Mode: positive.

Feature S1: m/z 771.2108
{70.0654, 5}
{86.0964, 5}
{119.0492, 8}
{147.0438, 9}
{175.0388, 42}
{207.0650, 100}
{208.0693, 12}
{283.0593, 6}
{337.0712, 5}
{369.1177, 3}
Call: The ion is C37H39O18+. Likely class: Flavonoids. Estimated probability 0.99. Elutes at 2.6 min.
Peaks: 119.0492 C8H7O+; 147.0438 C9H7O2+; 175.0388 C10H7O3+; 207.0650 C11H11O4+; 283.0593 C16H11O5+; 337.0712 C19H13O6+

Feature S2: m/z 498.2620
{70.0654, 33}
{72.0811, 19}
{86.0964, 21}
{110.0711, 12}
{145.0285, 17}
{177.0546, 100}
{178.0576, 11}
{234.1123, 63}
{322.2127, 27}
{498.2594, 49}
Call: The ion is C27H36N3O6+. Estimated probability 0.99. Elutes at 2.6 min.
Peaks: 70.0654 C4H8N+; 72.0811 C4H10N+; 86.0964 C5H12N+; 110.0711 C5H8N3+; 145.0285 C9H5O2+; 177.0546 C10H9O3+; 234.1123 C13H16NO3+; 322.2127 C17H28N3O3+; 498.2594 C27H36N3O6+ precursor

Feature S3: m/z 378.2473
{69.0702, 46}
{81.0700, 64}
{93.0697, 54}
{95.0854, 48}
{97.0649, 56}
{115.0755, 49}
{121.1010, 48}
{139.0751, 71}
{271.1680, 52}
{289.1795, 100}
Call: The ion is C18H36NO7+. Estimated probability 0.98. Elutes at 2.9 min.
Peaks: 69.0702 C5H9+; 81.0700 C6H9+; 93.0697 C7H9+; 95.0854 C7H11+; 97.0649 C6H9O+; 115.0755 C6H11O2+; 139.0751 C8H11O2+; 289.1795 C18H25O3+

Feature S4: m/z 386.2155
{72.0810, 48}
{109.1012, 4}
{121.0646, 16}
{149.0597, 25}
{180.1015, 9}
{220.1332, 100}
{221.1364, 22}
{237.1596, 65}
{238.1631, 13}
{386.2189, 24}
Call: No confident match or formula. Elutes at 2.9 min.

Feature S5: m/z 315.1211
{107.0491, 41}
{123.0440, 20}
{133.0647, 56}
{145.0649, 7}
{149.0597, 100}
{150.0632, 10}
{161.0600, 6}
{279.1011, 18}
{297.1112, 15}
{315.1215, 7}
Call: The ion is C18H19O5+. Estimated probability 1.00. Elutes at 3.0 min.
Peaks: 107.0491 C7H7O+; 123.0440 C7H7O2+; 133.0647 C9H9O+; 145.0649 C10H9O+; 149.0597 C9H9O2+; 161.0600 C10H9O2+; 279.1011 C18H15O3+; 297.1112 C18H17O4+; 315.1215 C18H19O5+ precursor

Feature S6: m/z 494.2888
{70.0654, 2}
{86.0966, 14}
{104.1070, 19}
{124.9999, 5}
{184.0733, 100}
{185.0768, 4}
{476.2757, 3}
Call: The ion is C23H45NO8P+. Estimated probability 0.99. Elutes at 3.0 min.
Peaks: 86.0966 C5H12N+; 104.1070 C5H14NO+; 124.9999 C2H6O4P+; 184.0733 C5H15NO4P+

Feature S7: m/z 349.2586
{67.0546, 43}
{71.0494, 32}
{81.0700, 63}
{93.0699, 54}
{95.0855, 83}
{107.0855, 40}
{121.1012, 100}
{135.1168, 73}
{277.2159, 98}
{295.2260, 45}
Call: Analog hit: FA 18:1;O2 | [M+H]+ | delta +34.0055 | +H2O2. 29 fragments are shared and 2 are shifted. That gives C18H36O6 ([M+H]+). The link is tentative. Elutes at 3.0 min.
Peaks: 67.0546 C5H7+; 71.0494 C4H7O+; 81.0700 C6H9+; 93.0699 C7H9+; 95.0855 C7H11+; 107.0855 C8H11+; 135.1168 C10H15+; 295.2260 C18H31O3+

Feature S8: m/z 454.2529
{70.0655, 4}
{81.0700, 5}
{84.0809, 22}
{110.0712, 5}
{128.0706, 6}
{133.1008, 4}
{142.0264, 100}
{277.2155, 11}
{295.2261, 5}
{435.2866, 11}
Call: No confident match or formula. Elutes at 3.1 min.

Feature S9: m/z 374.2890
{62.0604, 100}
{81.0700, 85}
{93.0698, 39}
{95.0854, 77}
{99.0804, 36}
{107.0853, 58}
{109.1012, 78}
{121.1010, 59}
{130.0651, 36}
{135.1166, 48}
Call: The ion is C20H40NO5+. Estimated probability 0.99. Elutes at 3.2 min.
Peaks: 81.0700 C6H9+; 93.0698 C7H9+; 95.0854 C7H11+; 99.0804 C6H11O+; 107.0853 C8H11+; 109.1012 C8H13+; 135.1166 C10H15+

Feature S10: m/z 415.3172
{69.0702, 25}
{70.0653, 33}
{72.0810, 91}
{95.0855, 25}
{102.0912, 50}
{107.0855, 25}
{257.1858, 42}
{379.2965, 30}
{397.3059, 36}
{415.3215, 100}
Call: No confident match or formula. Elutes at 3.2 min.

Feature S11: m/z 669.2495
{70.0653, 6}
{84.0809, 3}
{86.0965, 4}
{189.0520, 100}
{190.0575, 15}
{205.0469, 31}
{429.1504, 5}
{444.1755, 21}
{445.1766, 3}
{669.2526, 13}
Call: Not annotated. Elutes at 3.2 min.

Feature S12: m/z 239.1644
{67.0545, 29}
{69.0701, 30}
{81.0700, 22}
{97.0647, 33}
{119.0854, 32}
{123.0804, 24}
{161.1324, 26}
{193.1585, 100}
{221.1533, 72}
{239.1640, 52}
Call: The ion is C14H23O3+. Estimated probability 1.00. Elutes at 3.2 min.
Peaks: 67.0545 C5H7+; 69.0701 C5H9+; 81.0700 C6H9+; 97.0647 C6H9O+; 119.0854 C9H11+; 123.0804 C8H11O+; 161.1324 C12H17+; 193.1585 C13H21O+; 221.1533 C14H21O2+; 239.1640 C14H23O3+ precursor
Possible structures for C14H22O3 [M+H]+ (probability): 3,4-Dimethyl-5-pentyl-2-furanpropanoic acid, CCCCCc1oc(CCC(=O)O)c(C)c1C (7%); other (93%)

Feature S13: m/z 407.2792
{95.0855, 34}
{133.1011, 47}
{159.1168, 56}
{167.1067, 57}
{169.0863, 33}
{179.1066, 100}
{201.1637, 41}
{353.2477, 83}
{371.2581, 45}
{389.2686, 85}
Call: Likely formula C24H38O5 ([M+H]+, ion C24H39O5+). Estimated probability 0.98. Elutes at 3.3 min.
Peaks: 95.0855 C7H11+; 133.1011 C10H13+; 159.1168 C12H15+; 167.1067 C10H15O2+; 169.0863 C9H13O3+; 179.1066 C11H15O2+; 201.1637 C15H21+; 353.2477 C24H33O2+; 371.2581 C24H35O3+; 389.2686 C24H37O4+

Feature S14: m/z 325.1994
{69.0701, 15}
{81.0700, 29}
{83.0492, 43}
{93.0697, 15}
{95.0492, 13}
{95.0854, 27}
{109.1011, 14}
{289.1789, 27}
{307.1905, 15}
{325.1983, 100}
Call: The ion is C18H29O5+. Estimated probability 1.00. Elutes at 3.3 min.
Peaks: 69.0701 C5H9+; 81.0700 C6H9+; 83.0492 C5H7O+; 93.0697 C7H9+; 95.0492 C6H7O+; 95.0854 C7H11+; 109.1011 C8H13+; 289.1789 C18H25O3+; 307.1905 C18H27O4+; 325.1983 C18H29O5+ precursor

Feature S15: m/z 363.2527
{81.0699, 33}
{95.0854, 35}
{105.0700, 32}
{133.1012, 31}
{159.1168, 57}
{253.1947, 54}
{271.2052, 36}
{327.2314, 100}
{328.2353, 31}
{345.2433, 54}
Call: Likely formula C22H34O4 ([M+H]+, ion C22H35O4+). Estimated probability 0.82. Elutes at 3.5 min.
Peaks: 81.0699 C6H9+; 95.0854 C7H11+; 105.0700 C8H9+; 133.1012 C10H13+; 159.1168 C12H15+; 253.1947 C19H25+; 271.2052 C19H27O+; 327.2314 C22H31O2+; 345.2433 C22H33O3+
Possible structures (probability): Dinorhyocholic acid, CC(C(=O)O)C1CCC2C3C(O)C(O)C4CC(O)CCC4(C)C3CCC12C as [M+H-H2O]+ (12%); CC1C(=O)OC2CC3C4CCC5CC(O)C(O)CC5(C)C4CCC3(C)C21 as [M+H]+ (9%); CC(C(=O)O)C1CCC2C3CCC4CC(O)CCC4(C)C3C(=O)CC12C as [M+H]+ (8%); Dinoravicholic acid, CC(C(=O)O)C1C(O)CC2C3C(O)CC4CC(O)CCC4(C)C3CCC21C as [M+H-H2O]+ (7%); other (64%)

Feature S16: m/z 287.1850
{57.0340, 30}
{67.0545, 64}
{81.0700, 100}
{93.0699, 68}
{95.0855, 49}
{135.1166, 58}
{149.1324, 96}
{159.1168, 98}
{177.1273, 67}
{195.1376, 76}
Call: The ion is C15H27O5+. Estimated probability 0.97. Elutes at 3.7 min.
Peaks: 57.0340 C3H5O+; 67.0545 C5H7+; 81.0700 C6H9+; 93.0699 C7H9+; 95.0855 C7H11+; 135.1166 C10H15+; 149.1324 C11H17+; 159.1168 C12H15+; 177.1273 C12H17O+; 195.1376 C12H19O2+

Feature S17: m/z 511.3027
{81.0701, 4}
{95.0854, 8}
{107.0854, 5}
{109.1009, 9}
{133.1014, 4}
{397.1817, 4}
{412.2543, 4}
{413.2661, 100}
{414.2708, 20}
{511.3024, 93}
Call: Likely formula C29H44O6 ([M+Na]+, ion C29H44NaO6+). Estimated probability 0.93. Elutes at 4.0 min.
Peaks: 81.0701 C6H9+; 95.0854 C7H11+; 107.0854 C8H11+; 109.1009 C8H13+; 133.1014 C10H13+; 511.3024 C29H44NaO6+ precursor

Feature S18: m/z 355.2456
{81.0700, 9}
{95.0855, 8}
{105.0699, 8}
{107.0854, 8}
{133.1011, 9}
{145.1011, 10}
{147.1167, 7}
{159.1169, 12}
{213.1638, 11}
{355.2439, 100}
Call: Level 3: C20H34O5 | [M+H]+ | CC1CCC2(CO)C(C(=O)O)=CCCC2C1(C)CCC(CO)CCO or isomer. Elutes at 4.0 min.
Peaks: 81.0700 C6H9+; 95.0855 C7H11+; 105.0699 C8H9+; 107.0854 C8H11+; 133.1011 C10H13+; 145.1011 C11H13+; 147.1167 C11H15+; 159.1169 C12H15+; 355.2439 C20H35O5+ precursor

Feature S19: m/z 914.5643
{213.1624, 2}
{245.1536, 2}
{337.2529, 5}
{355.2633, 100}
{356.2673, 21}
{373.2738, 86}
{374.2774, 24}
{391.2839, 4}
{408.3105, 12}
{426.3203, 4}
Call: Unknown. Elutes at 4.1 min.

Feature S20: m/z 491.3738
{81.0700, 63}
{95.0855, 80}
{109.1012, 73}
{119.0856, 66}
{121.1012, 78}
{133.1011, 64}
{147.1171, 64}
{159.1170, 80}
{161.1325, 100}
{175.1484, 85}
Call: The ion is C30H51O5+. Estimated probability 1.00. Elutes at 4.4 min.
Peaks: 81.0700 C6H9+; 95.0855 C7H11+; 109.1012 C8H13+; 119.0856 C9H11+; 133.1011 C10H13+; 147.1171 C11H15+; 159.1170 C12H15+; 161.1325 C12H17+; 175.1484 C13H19+

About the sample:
Organism: Mus musculus
Mass spectrometer: Q Exactive
Study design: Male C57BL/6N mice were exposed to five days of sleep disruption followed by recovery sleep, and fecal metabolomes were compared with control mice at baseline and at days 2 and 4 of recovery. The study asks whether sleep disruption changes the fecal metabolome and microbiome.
Material: feces
Method: C18 UHPLC, Q Exactive, positive mode
Strain: C57BL/6N
Title: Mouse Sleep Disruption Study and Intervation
